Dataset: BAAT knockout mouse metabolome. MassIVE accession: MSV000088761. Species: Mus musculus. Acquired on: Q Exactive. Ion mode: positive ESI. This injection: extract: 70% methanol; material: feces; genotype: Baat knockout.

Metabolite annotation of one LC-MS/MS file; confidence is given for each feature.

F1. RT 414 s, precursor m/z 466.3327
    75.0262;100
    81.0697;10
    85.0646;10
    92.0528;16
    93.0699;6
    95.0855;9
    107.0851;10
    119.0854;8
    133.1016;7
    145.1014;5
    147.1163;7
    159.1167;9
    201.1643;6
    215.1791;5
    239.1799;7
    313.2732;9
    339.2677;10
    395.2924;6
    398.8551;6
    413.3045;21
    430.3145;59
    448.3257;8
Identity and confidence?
C27H48NO3S+; most likely C27H47NO3S as [M+H]+. No structure assigned. Likely class: Steroids and steroid derivatives.
Chance of each structure for C27H47NO3S [M+H]+: CSCCNC(=O)CCC(C)C1CCC2C3CCC4CC(O)CCC4(C)C3CC(O)C12C (16%); CSCCNC(=O)CCC(C)C1CCC2C3C(O)CC4CC(O)CCC4(C)C3CCC12C (11%); CSCCNC(=O)CCC(C)C1CCC2C3CC(O)C4CC(O)CCC4(C)C3CCC12C (in silico) (3%); something else (70%)
Assigned peaks: 448.3257 C27H46NO2S+ loss of H2O; 430.3145 C27H44NOS+ loss of 2 H2O; 339.2677 C24H35O+; 313.2732 C19H37O3+; 239.1799 C18H23+; 215.1791 C16H23+; 201.1643 C15H21+; 159.1167 C12H15+; 147.1163 C11H15+; 145.1014 C11H13+; 133.1016 C10H13+; 119.0854 C9H11+; 107.0851 C8H11+; 95.0855 C7H11+; 93.0699 C7H9+; 92.0528 C3H10NS+; 85.0646 C5H9O+; 81.0697 C6H9+; 75.0262 C3H7S+

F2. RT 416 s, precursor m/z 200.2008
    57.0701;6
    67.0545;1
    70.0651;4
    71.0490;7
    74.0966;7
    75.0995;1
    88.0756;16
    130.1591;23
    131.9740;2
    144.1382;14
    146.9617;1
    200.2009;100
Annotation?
C12H26NO+; most likely C12H25NO as [M+H]+. No structure assigned.
Chance of each structure for C12H25NO [M+H]+: N,N-dibutylbutanamide, CCCCN(CCCC)C(=O)CCC (47%); something else (53%)
Assigned peaks: 200.2009 C12H26NO+ (precursor); 144.1382 C8H18NO+ loss of C4H8; 130.1591 C8H20N+ loss of C4H6O; 88.0756 C4H10NO+; 74.0966 C4H12N+; 71.0490 C4H7O+; 70.0651 C4H8N+; 67.0545 C5H7+; 57.0701 C4H9+

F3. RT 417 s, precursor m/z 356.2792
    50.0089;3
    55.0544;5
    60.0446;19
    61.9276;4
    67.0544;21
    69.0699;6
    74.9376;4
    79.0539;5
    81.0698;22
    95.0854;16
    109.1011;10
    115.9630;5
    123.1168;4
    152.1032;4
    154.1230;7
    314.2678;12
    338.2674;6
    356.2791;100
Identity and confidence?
The ion is C20H38NO4+.
Assigned peaks: 356.2791 C20H38NO4+ (precursor); 338.2674 C20H36NO3+ loss of H2O; 314.2678 C18H36NO3+ loss of C2H2O; 154.1230 C9H16NO+; 123.1168 C9H15+; 109.1011 C8H13+; 95.0854 C7H11+; 81.0698 C6H9+; 79.0539 C6H7+; 69.0699 C5H9+; 67.0544 C5H7+; 60.0446 C2H6NO+; 55.0544 C4H7+

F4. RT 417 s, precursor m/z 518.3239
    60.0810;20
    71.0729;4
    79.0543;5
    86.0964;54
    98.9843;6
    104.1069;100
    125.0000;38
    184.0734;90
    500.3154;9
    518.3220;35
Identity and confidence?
Fragments are those of a lysophosphatidylcholine. Mass fits LPC 18:3, C26H48NO7P, as [M+H]+.
Assigned peaks: 518.3220 C26H49NO7P+ (precursor); 184.0734 C5H15NO4P+; 125.0000 C2H6O4P+; 104.1069 C5H14NO+; 98.9843 H4O4P+; 86.0964 C5H12N+; 79.0543 C6H7+; 60.0810 C3H10N+

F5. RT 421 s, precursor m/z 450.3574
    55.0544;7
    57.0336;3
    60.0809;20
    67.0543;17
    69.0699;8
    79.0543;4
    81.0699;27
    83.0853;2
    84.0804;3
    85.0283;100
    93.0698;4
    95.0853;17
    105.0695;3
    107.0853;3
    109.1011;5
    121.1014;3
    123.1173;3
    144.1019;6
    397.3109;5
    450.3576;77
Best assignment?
The ion is C27H48NO4+. Likely class: Fatty Acyls.
Assigned peaks: 450.3576 C27H48NO4+ (precursor); 397.3109 C27H41O2+ loss of 2 H2O + NH3; 144.1019 C7H14NO2+; 109.1011 C8H13+; 95.0853 C7H11+; 93.0698 C7H9+; 85.0283 C4H5O2+; 81.0699 C6H9+; 69.0699 C5H9+; 67.0543 C5H7+; 60.0809 C3H10N+; 55.0544 C4H7+

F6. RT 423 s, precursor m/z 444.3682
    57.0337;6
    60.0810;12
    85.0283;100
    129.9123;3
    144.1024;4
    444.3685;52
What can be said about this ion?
acylcarnitine; CAR 18:0;O; C25H49NO5; [M+H]+.
Assigned peaks: 444.3685 C25H50NO5+ (precursor); 85.0283 C4H5O2+; 60.0810 C3H10N+; 57.0337 C3H5O+

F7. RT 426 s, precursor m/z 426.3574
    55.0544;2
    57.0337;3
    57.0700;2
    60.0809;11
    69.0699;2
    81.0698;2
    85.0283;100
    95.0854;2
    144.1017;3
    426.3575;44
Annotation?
The ion is C25H48NO4+. Likely class: Fatty Acyls.
Assigned peaks: 426.3575 C25H48NO4+ (precursor); 85.0283 C4H5O2+; 60.0809 C3H10N+

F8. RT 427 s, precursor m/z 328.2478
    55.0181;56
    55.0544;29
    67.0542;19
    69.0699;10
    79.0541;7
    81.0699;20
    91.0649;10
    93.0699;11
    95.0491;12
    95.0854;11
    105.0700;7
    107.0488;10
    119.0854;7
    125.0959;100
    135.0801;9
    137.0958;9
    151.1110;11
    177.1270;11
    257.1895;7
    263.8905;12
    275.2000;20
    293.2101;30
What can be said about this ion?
C18H34NO4+; most likely C18H30O4 as [M+NH4]+. No structure assigned.
Assigned peaks: 293.2101 C18H29O3+ loss of H2O + NH3; 275.2000 C18H27O2+ loss of 2 H2O + NH3; 257.1895 C18H25O+ loss of H9NO3; 177.1270 C12H17O+; 151.1110 C10H15O+; 137.0958 C9H13O+; 135.0801 C9H11O+; 125.0959 C8H13O+; 119.0854 C9H11+; 107.0488 C7H7O+; 105.0700 C8H9+; 95.0854 C7H11+; 95.0491 C6H7O+; 93.0699 C7H9+; 81.0699 C6H9+; 79.0541 C6H7+; 69.0699 C5H9+; 67.0542 C5H7+; 55.0544 C4H7+; 55.0181 C3H3O+

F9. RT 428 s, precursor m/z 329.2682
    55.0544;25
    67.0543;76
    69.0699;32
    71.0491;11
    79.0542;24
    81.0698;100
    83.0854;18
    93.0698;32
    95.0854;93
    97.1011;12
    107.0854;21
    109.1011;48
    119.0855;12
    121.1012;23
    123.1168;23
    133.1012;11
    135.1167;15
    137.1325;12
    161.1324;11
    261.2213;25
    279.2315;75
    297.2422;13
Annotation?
C19H37O4+; most likely C19H36O4 as [M+H]+. No structure assigned.
Assigned peaks: 297.2422 C18H33O3+ loss of CH4O; 279.2315 C18H31O2+ loss of CH6O2; 261.2213 C18H29O+ loss of CH8O3; 161.1324 C12H17+; 137.1325 C10H17+; 135.1167 C10H15+; 133.1012 C10H13+; 123.1168 C9H15+; 121.1012 C9H13+; 119.0855 C9H11+; 109.1011 C8H13+; 107.0854 C8H11+; 97.1011 C7H13+; 95.0854 C7H11+; 93.0698 C7H9+; 83.0854 C6H11+; 81.0698 C6H9+; 79.0542 C6H7+; 71.0491 C4H7O+; 69.0699 C5H9+; 67.0543 C5H7+; 55.0544 C4H7+

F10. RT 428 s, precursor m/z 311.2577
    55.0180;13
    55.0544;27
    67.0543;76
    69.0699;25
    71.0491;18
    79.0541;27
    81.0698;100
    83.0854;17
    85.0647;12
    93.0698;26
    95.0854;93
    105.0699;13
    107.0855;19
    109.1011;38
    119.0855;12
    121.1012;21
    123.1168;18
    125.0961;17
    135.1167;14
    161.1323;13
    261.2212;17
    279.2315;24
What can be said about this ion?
The ion is C19H35O3+. Likely class: Fatty Acyls.
Assigned peaks: 279.2315 C18H31O2+ loss of CH4O; 261.2212 C18H29O+ loss of CH6O2; 161.1323 C12H17+; 135.1167 C10H15+; 125.0961 C8H13O+; 123.1168 C9H15+; 121.1012 C9H13+; 119.0855 C9H11+; 109.1011 C8H13+; 107.0855 C8H11+; 105.0699 C8H9+; 95.0854 C7H11+; 93.0698 C7H9+; 85.0647 C5H9O+; 83.0854 C6H11+; 81.0698 C6H9+; 79.0541 C6H7+; 71.0491 C4H7O+; 69.0699 C5H9+; 67.0543 C5H7+; 55.0544 C4H7+; 55.0180 C3H3O+

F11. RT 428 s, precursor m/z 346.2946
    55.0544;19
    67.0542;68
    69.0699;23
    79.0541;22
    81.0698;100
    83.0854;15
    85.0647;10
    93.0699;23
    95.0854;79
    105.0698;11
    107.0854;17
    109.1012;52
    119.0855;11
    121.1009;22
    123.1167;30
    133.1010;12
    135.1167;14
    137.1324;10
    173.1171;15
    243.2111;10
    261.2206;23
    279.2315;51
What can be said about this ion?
C19H40NO4+; most likely C19H36O4 as [M+NH4]+. No structure assigned.
Assigned peaks: 279.2315 C18H31O2+ loss of CH9NO2; 261.2206 C18H29O+ loss of CH11NO3; 243.2111 C18H27+; 173.1171 C9H17O3+; 137.1324 C10H17+; 135.1167 C10H15+; 133.1010 C10H13+; 123.1167 C9H15+; 121.1009 C9H13+; 119.0855 C9H11+; 109.1012 C8H13+; 107.0854 C8H11+; 105.0698 C8H9+; 95.0854 C7H11+; 93.0699 C7H9+; 85.0647 C5H9O+; 83.0854 C6H11+; 81.0698 C6H9+; 79.0541 C6H7+; 69.0699 C5H9+; 67.0542 C5H7+; 55.0544 C4H7+

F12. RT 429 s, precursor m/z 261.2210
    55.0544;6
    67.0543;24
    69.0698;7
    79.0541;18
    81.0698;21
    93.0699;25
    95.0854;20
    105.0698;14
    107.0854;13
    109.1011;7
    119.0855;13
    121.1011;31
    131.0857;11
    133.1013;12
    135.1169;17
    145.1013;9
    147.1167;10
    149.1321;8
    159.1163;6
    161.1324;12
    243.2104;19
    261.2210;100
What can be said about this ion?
The ion is C18H29O+.
Assigned peaks: 261.2210 C18H29O+ (precursor); 243.2104 C18H27+ loss of H2O; 161.1324 C12H17+; 159.1163 C12H15+; 149.1321 C11H17+; 147.1167 C11H15+; 145.1013 C11H13+; 135.1169 C10H15+; 133.1013 C10H13+; 131.0857 C10H11+; 121.1011 C9H13+; 119.0855 C9H11+; 109.1011 C8H13+; 107.0854 C8H11+; 105.0698 C8H9+; 95.0854 C7H11+; 93.0699 C7H9+; 81.0698 C6H9+; 79.0541 C6H7+; 69.0698 C5H9+; 67.0543 C5H7+; 55.0544 C4H7+

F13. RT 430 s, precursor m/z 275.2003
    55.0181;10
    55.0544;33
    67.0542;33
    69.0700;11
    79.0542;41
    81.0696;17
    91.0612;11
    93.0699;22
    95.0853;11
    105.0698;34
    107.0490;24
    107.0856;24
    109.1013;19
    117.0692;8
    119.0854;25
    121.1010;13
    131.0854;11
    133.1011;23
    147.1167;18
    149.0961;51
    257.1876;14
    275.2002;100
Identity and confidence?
The ion is C18H27O2+. Likely class: Fatty Acyls.
Assigned peaks: 275.2002 C18H27O2+ (precursor); 149.0961 C10H13O+; 147.1167 C11H15+; 133.1011 C10H13+; 131.0854 C10H11+; 121.1010 C9H13+; 119.0854 C9H11+; 117.0692 C9H9+; 109.1013 C8H13+; 107.0856 C8H11+; 107.0490 C7H7O+; 105.0698 C8H9+; 95.0853 C7H11+; 93.0699 C7H9+; 81.0696 C6H9+; 79.0542 C6H7+; 69.0700 C5H9+; 67.0542 C5H7+; 55.0544 C4H7+; 55.0181 C3H3O+

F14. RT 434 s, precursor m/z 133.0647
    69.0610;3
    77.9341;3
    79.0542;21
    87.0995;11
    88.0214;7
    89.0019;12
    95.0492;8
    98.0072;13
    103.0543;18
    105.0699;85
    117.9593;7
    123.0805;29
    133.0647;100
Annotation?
The ion is C9H9O+. Likely class: Benzene and substituted derivatives.
Assigned peaks: 133.0647 C9H9O+ (precursor); 105.0699 C8H9+ loss of CO; 103.0543 C8H7+ loss of CH2O; 95.0492 C6H7O+ loss of C3H2; 79.0542 C6H7+ loss of C3H2O

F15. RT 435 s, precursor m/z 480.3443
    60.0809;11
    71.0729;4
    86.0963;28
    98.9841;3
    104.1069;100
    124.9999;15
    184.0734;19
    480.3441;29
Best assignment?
The ion is C24H51NO6P+. Likely class: Glycerophospholipids.
Assigned peaks: 480.3441 C24H51NO6P+ (precursor); 184.0734 C5H15NO4P+; 124.9999 C2H6O4P+; 104.1069 C5H14NO+; 86.0963 C5H12N+; 60.0809 C3H10N+

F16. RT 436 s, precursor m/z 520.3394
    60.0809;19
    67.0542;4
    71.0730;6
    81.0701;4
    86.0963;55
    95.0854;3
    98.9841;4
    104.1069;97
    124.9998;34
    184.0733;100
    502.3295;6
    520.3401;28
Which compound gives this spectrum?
Lipid: LPC 18:2 (C26H50NO7P, [M+H]+).
Assigned peaks: 520.3401 C26H51NO7P+ (precursor); 502.3295 C26H49NO6P+ loss of H2O; 184.0733 C5H15NO4P+; 124.9998 C2H6O4P+; 104.1069 C5H14NO+; 98.9841 H4O4P+; 86.0963 C5H12N+; 60.0809 C3H10N+

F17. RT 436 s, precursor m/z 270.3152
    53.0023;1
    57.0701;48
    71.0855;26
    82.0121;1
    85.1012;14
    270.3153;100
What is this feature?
The ion is C18H40N+. Likely class: Organonitrogen compounds.
Assigned peaks: 270.3153 C18H40N+ (precursor); 85.1012 C6H13+; 71.0855 C5H11+; 57.0701 C4H9+

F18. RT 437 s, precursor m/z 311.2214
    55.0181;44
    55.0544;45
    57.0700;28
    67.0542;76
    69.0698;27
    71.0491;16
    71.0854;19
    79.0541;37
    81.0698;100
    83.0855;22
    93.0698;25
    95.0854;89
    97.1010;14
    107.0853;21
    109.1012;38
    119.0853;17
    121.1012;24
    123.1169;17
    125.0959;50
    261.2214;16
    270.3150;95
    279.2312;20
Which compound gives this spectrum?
The ion is C18H31O4+.
Assigned peaks: 125.0959 C8H13O+; 123.1169 C9H15+; 121.1012 C9H13+; 119.0853 C9H11+; 109.1012 C8H13+; 107.0853 C8H11+; 97.1010 C7H13+; 95.0854 C7H11+; 93.0698 C7H9+; 83.0855 C6H11+; 81.0698 C6H9+; 79.0541 C6H7+; 71.0854 C5H11+; 71.0491 C4H7O+; 69.0698 C5H9+; 67.0542 C5H7+; 57.0700 C4H9+; 55.0544 C4H7+; 55.0181 C3H3O+

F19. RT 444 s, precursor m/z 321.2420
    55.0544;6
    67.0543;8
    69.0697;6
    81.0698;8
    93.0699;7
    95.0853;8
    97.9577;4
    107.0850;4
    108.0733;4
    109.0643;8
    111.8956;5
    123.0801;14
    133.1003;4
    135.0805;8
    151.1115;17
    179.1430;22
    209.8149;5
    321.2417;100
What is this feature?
The ion is C20H33O3+.
Assigned peaks: 321.2417 C20H33O3+ (precursor); 179.1430 C12H19O+; 151.1115 C10H15O+; 135.0805 C9H11O+; 133.1003 C10H13+; 123.0801 C8H11O+; 109.0643 C7H9O+; 107.0850 C8H11+; 95.0853 C7H11+; 93.0699 C7H9+; 81.0698 C6H9+; 69.0697 C5H9+; 67.0543 C5H7+; 55.0544 C4H7+

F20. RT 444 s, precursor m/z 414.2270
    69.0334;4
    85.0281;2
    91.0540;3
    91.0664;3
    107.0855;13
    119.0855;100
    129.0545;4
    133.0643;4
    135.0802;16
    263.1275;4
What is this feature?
C24H32NO5+; most likely C24H28O5 as [M+NH4]+. No structure assigned.
Assigned peaks: 135.0802 C9H11O+; 133.0643 C9H9O+; 119.0855 C9H11+; 107.0855 C8H11+

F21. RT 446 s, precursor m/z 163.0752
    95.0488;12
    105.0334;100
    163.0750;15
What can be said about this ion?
The ion is C10H11O2+.
Assigned peaks: 163.0750 C10H11O2+ (precursor); 105.0334 C7H5O+ loss of C3H6O; 95.0488 C6H7O+ loss of C4H4O

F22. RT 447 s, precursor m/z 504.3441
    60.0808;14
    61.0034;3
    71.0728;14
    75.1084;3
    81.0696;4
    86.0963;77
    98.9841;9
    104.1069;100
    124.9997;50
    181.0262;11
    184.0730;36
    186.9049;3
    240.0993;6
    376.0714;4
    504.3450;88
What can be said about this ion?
C26H51NO6P+; most likely C26H50NO6P as [M+H]+. No structure assigned. Likely class: Glycerophospholipids.
Assigned peaks: 504.3450 C26H51NO6P+ (precursor); 240.0993 C8H19NO5P+; 184.0730 C5H15NO4P+; 181.0262 C5H10O5P+; 124.9997 C2H6O4P+; 104.1069 C5H14NO+; 98.9841 H4O4P+; 86.0963 C5H12N+; 81.0696 C6H9+; 60.0808 C3H10N+

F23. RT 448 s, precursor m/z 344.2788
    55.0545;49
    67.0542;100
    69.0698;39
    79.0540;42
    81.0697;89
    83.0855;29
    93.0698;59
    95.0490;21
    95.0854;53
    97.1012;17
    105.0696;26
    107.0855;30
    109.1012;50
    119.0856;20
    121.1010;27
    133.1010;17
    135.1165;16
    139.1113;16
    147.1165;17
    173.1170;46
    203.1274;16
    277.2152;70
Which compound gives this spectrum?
The ion is C19H38NO4+. Likely class: Fatty Acyls.
Assigned peaks: 277.2152 C18H29O2+ loss of CH9NO2; 203.1274 C10H19O4+; 173.1170 C9H17O3+; 147.1165 C11H15+; 139.1113 C9H15O+; 135.1165 C10H15+; 133.1010 C10H13+; 121.1010 C9H13+; 119.0856 C9H11+; 109.1012 C8H13+; 107.0855 C8H11+; 105.0696 C8H9+; 97.1012 C7H13+; 95.0854 C7H11+; 95.0490 C6H7O+; 93.0698 C7H9+; 83.0855 C6H11+; 81.0697 C6H9+; 79.0540 C6H7+; 69.0698 C5H9+; 67.0542 C5H7+; 55.0545 C4H7+

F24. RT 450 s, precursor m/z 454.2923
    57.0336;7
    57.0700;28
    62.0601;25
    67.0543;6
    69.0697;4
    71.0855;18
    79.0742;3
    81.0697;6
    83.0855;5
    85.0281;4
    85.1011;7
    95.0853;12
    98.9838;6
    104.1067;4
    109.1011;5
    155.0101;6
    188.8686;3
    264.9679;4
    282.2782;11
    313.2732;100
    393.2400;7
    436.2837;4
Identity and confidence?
Level 3: LPE 16:0 | C21H44NO7P | [M+H]+.
Assigned peaks: 393.2400 C19H38O6P+ loss of C2H7NO; 313.2732 C19H37O3+; 282.2782 C18H36NO+; 155.0101 C3H8O5P+; 109.1011 C8H13+; 98.9838 H4O4P+; 95.0853 C7H11+; 85.1011 C6H13+; 83.0855 C6H11+; 81.0697 C6H9+; 71.0855 C5H11+; 69.0697 C5H9+; 67.0543 C5H7+; 62.0601 C2H8NO+; 57.0700 C4H9+; 57.0336 C3H5O+

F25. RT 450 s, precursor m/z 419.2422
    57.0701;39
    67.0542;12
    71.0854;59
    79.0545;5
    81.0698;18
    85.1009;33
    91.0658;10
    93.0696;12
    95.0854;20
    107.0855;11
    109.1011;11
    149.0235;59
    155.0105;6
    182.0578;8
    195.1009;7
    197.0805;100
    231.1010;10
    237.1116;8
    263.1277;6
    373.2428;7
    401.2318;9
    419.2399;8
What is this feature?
Best ion formula, uncertain: C24H35O6+.
Assigned peaks: 419.2399 C24H35O6+ (precursor); 401.2318 C24H33O5+ loss of H2O; 263.1277 C15H19O4+; 237.1116 C13H17O4+; 231.1010 C14H15O3+; 197.0805 C10H13O4+; 195.1009 C11H15O3+; 149.0235 C8H5O3+; 109.1011 C8H13+; 107.0855 C8H11+; 95.0854 C7H11+; 93.0696 C7H9+; 85.1009 C6H13+; 81.0698 C6H9+; 79.0545 C6H7+; 71.0854 C5H11+; 67.0542 C5H7+; 57.0701 C4H9+
